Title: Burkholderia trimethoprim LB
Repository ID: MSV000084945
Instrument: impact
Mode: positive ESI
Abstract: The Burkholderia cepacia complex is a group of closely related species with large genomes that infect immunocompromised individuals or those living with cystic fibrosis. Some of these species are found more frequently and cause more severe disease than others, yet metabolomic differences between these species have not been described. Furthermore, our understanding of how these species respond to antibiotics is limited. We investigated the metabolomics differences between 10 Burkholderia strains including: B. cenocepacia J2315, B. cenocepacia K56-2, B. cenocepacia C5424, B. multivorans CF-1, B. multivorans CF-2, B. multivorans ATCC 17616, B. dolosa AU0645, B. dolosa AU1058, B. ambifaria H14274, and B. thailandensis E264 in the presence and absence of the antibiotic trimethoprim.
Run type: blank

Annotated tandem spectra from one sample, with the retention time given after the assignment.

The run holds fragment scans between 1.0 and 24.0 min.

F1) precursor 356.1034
119.050 = 96 C8H7O+; 155.061 = 67 C10H7N2+; 183.055 = 74 C11H7N2O+; 211.050 = 170 C12H7N2O2+; 255.092 = 53 C18H11N2+; 281.095 = 60; 282.102 = 595 C19H12N3+ (C2H2O3 lost); 283.104 = 135; 284.083 = 73; 310.098 = 999 C20H12N3O+ (CH2O2 lost); 311.100 = 213; 328.109 = 54; 338.091 = 218; 356.102 = 650 precursor
F2) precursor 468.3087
86.096 = 248 C5H12N+; 104.107 = 556 C5H14NO+; 124.999 = 232 C2H6O4P+; 166.062 = 48 C5H13NO3P+; 184.073 = 999 C5H15NO4P+; 185.075 = 69; 468.308 = 461 precursor
F3) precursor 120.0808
77.038 = 149 C6H5+ (C2H5N lost); 91.054 = 154 C7H7+ (CH3N lost); 102.046 = 53 C8H6+•; 103.054 = 389 C8H7+ (NH3 lost); 104.058 = 46; 120.081 = 999 precursor
F4) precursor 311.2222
95.086 = 100 C7H11+; 107.084 = 47 C8H11+; 109.101 = 222 C8H13+; 111.080 = 68 C7H11O+; 123.080 = 38; 123.117 = 41 C9H15+; 125.096 = 85 C8H13O+; 135.081 = 76 C9H11O+; 135.117 = 46 C10H15+; 137.096 = 93 C9H13O+; 139.075 = 144 C8H11O2+; 149.132 = 171 C11H17+; 151.148 = 187 C11H19+; 167.143 = 140 C11H19O+; 191.143 = 45 C13H19O+; 195.138 = 999 C12H19O2+; 196.141 = 127; 199.095 = 38; 237.147 = 57 C14H21O3+ (C4H10O lost); 255.159 = 704 C14H23O4+ (C4H8 lost); 256.162 = 116; 311.222 = 72 precursor
F5) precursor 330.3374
70.066 = 38; 84.960 = 52; 88.075 = 210; 102.091 = 44; 106.086 = 119; 312.326 = 81 C20H42NO+ (H2O lost); 330.337 = 999 precursor
F6) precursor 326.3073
71.085 = 78 C5H11+; 81.070 = 70 C6H9+; 83.085 = 121 C6H11+; 85.101 = 116 C6H13+; 89.059 = 55; 95.085 = 111 C7H11+; 97.101 = 115 C7H13+; 109.100 = 91 C8H13+; 111.116 = 58 C8H15+; 123.117 = 55 C9H15+; 267.268 = 212 C18H35O+ (C2H5NO lost); 268.270 = 62; 285.279 = 999 C18H37O2+ (C2H3N lost); 286.282 = 216; 303.290 = 110
F7) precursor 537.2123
91.054 = 48 C7H7+; 111.044 = 29; 119.049 = 999 C8H7O+; 120.052 = 74; 229.085 = 32; 265.108 = 102 C14H17O5+; 269.210 = 42; 383.150 = 106 C22H23O6+; 384.150 = 32; 401.158 = 35; 519.201 = 49 C30H31O8+ (H2O lost)
F8) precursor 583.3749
120.080 = 583 C8H10N+; 121.083 = 56; 127.112 = 48 C8H15O+; 166.086 = 999 C9H12NO2+; 167.089 = 84; 292.190 = 740 C17H26NO3+; 293.193 = 137
F9) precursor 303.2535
71.085 = 107; 81.069 = 176 C6H9+; 83.085 = 47 C6H11+; 85.101 = 203 C6H13+; 95.085 = 378 C7H11+; 97.101 = 102 C7H13+; 109.101 = 237 C8H13+; 111.117 = 97 C8H15+; 123.117 = 123 C9H15+; 137.132 = 111 C10H17+; 193.194 = 77 C14H25+; 211.206 = 999 C14H27O+ (C3H8O3 lost); 212.209 = 173; 229.216 = 166 C14H29O2+ (C3H6O2 lost); 285.242 = 911 C17H33O3+ (H2O lost); 286.247 = 214
F10) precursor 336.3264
67.054 = 92 C5H7+; 69.070 = 185 C5H9+; 79.054 = 112 C6H7+; 81.070 = 481 C6H9+; 83.086 = 388 C6H11+; 91.054 = 70 C7H7+; 93.070 = 176 C7H9+; 95.085 = 602 C7H11+; 97.064 = 94 C6H9O+; 97.101 = 344 C7H13+; 100.076 = 134 C5H10NO+; 105.070 = 76 C8H9+; 107.085 = 153 C8H11+; 109.101 = 401 C8H13+; 111.081 = 102 C7H11O+; 111.117 = 93 C8H15+; 114.092 = 125 C6H12NO+; 119.086 = 82 C9H11+; 121.101 = 153 C9H13+; 123.117 = 170 C9H15+; 125.096 = 65 C8H13O+; 128.107 = 66 C7H14NO+; 133.102 = 81 C10H13+; 135.116 = 137 C10H15+; 137.133 = 77 C10H17+; 142.122 = 75 C8H16NO+; 147.116 = 69 C11H15+; 149.132 = 114 C11H17+; 161.132 = 66 C12H17+; 198.186 = 65 C12H24NO+; 226.216 = 68 C14H28NO+; 254.248 = 61 C16H32NO+ (C6H10 lost); 301.289 = 243 C22H37+ (H2O + NH3 lost); 319.299 = 999 C22H39O+ (NH3 lost); 320.303 = 183; 336.326 = 867 precursor
F11) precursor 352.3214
67.054 = 123 C5H7+; 69.070 = 77 C5H9+; 79.054 = 115 C6H7+; 81.069 = 479 C6H9+; 83.085 = 233 C6H11+; 91.054 = 73 C7H7+; 93.070 = 213 C7H9+; 95.085 = 679 C7H11+; 97.064 = 100 C6H9O+; 97.101 = 134 C7H13+; 105.069 = 80 C8H9+; 107.085 = 176 C8H11+; 109.101 = 329 C8H13+; 111.080 = 67 C7H11O+; 114.090 = 71 C6H12NO+; 121.101 = 149 C9H13+; 123.117 = 132 C9H15+; 128.143 = 329 C8H18N+; 133.101 = 86 C10H13+; 135.116 = 82 C10H15+; 142.159 = 999 C9H20N+; 143.162 = 104; 173.133 = 64 C13H17+; 175.147 = 161 C13H19+; 193.158 = 99 C13H21O+; 195.175 = 81 C13H23O+; 209.153 = 106 C13H21O2+; 210.185 = 680 C13H24NO+; 211.187 = 90; 212.201 = 218 C13H26NO+; 224.200 = 228 C14H26NO+; 226.181 = 126 C13H24NO2+; 317.282 = 78; 335.294 = 310 C22H39O2+ (NH3 lost); 336.297 = 65; 352.321 = 243 precursor
F12) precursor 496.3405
86.096 = 160 C5H12N+; 104.107 = 490 C5H14NO+; 105.111 = 32; 125.000 = 129 C2H6O4P+; 184.073 = 999 C5H15NO4P+; 185.076 = 65; 496.340 = 594 precursor

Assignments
F1 (356.1034): Ion C21H14N3O3+, likely [M+H]+ of C21H13N3O3; structure open. Estimated probability 0.99. Retention 612 s.
Possible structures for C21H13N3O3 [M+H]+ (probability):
- Pityriacitrin B, O=C(O)c1cc2c([nH]c3ccccc32)c(C(=O)c2c[nH]c3ccccc23)n1: 43%
- O=C(O)c1cc2c([nH]c3ccccc32)c(=O)c(-c2c[nH]c3ccccc23)n1: 10%
- other: 47%
F2 (468.3087): Level 3: LPC 14:0 | C22H46NO7P | [M+H]+. Retention 627 s.
F3 (120.0808): The ion is C8H10N+. May be an in-source fragment. Retention 679 s.
F4 (311.2222): Ion C18H31O4+, likely [M+H]+ of C18H30O4; structure open. Retention 750 s.
F5 (330.3374): The ion is C20H44NO2+. Likely class: Fatty Acyls. Retention 717 s.
F6 (326.3073): The ion is C20H40NO2+. Retention 1038 s.
F7 (537.2123): Level 4: C30H33O9+. Retention 686 s.
F8 (583.3749): The ion is C34H51N2O6+. Likely class: Carboxylic acids and derivatives. Estimated probability 0.99. Retention 586 s.
F9 (303.2535): Lipid MG 14:0 (C17H34O4, [M+H]+), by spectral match. Class: monoacylglycerol. Retention 781 s.
F10 (336.3264): Ion C22H42NO+, likely [M+H]+ of C22H41NO; structure open. Retention 1002 s.
F11 (352.3214): The ion is C22H42NO2+. Retention 845 s.
F12 (496.3405): Level 3: LPC 16:0 | C24H50NO7P | [M+H]+. Retention 699 s.
